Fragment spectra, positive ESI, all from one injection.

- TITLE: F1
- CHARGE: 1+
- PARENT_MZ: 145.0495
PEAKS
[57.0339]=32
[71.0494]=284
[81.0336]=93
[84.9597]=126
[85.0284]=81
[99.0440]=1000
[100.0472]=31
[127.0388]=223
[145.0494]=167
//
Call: The ion is C6H9O4+. Confidence 1.00. Elutes at 2 s.
Annotated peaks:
145.0494 C6H9O4+ precursor
127.0388 C6H7O3+ (loss of H2O)
99.0440 C5H7O2+ (loss of CH2O2)
85.0284 C4H5O2+ (loss of C2H4O2)
81.0336 C5H5O+ (loss of CH2O2 + H2O)
71.0494 C4H7O+ (loss of C2H2O3)

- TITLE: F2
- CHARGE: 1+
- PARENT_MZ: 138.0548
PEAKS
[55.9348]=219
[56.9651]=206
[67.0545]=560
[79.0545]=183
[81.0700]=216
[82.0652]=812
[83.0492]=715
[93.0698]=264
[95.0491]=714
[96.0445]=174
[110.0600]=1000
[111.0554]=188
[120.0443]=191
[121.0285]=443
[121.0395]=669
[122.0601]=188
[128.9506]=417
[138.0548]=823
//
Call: The ion is C7H8NO2+. Confidence 0.98. Elutes at 5 s.
Annotated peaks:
138.0548 C7H8NO2+ precursor
121.0285 C7H5O2+ (loss of NH3)
120.0443 C7H6NO+ (loss of H2O)
110.0600 C6H8NO+ (loss of CO)
96.0445 C5H6NO+ (loss of C2H2O)
95.0491 C6H7O+ (loss of HNCO)
83.0492 C5H7O+ (loss of C2HNO)
82.0652 C5H8N+ (loss of C2O2)
79.0545 C6H7+ (loss of CHNO2)
67.0545 C5H7+ (loss of C2HNO2)

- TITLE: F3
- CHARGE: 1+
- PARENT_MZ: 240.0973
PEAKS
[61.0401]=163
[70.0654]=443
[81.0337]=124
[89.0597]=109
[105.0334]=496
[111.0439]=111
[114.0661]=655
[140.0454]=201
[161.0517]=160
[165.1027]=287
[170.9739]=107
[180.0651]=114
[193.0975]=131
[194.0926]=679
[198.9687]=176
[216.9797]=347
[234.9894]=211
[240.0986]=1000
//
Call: Best ion formula, uncertain: C10H14N3O4+. Confidence 0.62. Elutes at 6 s.
Annotated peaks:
240.0986 C10H14N3O4+ precursor
194.0926 C9H12N3O2+ (loss of CH2O2)
180.0651 C9H10NO3+ (loss of CH4N2O)
165.1027 C9H13N2O+ (loss of CHNO3)
140.0454 C5H6N3O2+ (loss of C5H8O2)
114.0661 C4H8N3O+ (loss of C6H6O3)
111.0439 C6H7O2+ (loss of C4H7N3O2)
105.0334 C7H5O+ (loss of C3H9N3O3)
89.0597 C4H9O2+ (loss of C6H5N3O2)
81.0337 C5H5O+ (loss of C5H9N3O3)
70.0654 C4H8N+ (loss of C6H6N2O4)

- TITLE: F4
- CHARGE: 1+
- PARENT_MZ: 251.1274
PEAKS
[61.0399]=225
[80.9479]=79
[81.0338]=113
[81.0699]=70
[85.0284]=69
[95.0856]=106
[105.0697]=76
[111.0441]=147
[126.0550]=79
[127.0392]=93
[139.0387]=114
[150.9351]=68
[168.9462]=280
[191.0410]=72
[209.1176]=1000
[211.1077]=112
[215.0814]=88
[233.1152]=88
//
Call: The ion is C14H19O4+. Confidence 0.92. Elutes at 10 s.
Annotated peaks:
209.1176 C12H17O3+ (loss of C2H2O)
139.0387 C7H7O3+ (loss of C7H12O)
127.0392 C6H7O3+ (loss of C8H12O)
111.0441 C6H7O2+ (loss of C8H12O2)
105.0697 C8H9+ (loss of C6H10O4)
95.0856 C7H11+ (loss of C7H8O4)
85.0284 C4H5O2+ (loss of C10H14O2)
81.0699 C6H9+ (loss of C8H10O4)
81.0338 C5H5O+ (loss of C9H14O3)
Ranked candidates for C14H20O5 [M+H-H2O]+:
CCCCCc1oc(CCC(=O)O)c(C(=O)O)c1C 0.17
none of these 0.83

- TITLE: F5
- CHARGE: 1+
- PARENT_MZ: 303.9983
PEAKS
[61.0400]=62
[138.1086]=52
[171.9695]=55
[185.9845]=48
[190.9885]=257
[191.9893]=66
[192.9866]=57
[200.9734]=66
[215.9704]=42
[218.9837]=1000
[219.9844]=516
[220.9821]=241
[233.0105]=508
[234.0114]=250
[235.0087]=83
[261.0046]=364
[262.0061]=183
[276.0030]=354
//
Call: Unknown. Elutes at 12 s.

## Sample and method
Organism or sample type: Homo sapiens
Acquired on: Q Exactive
Clinical group: type 1 diabetes, overweight
Method: C18 RP-UHPLC, positive mode, Q Exactive
Material: urine
Study: IIN - Seed Urine Data
Accession: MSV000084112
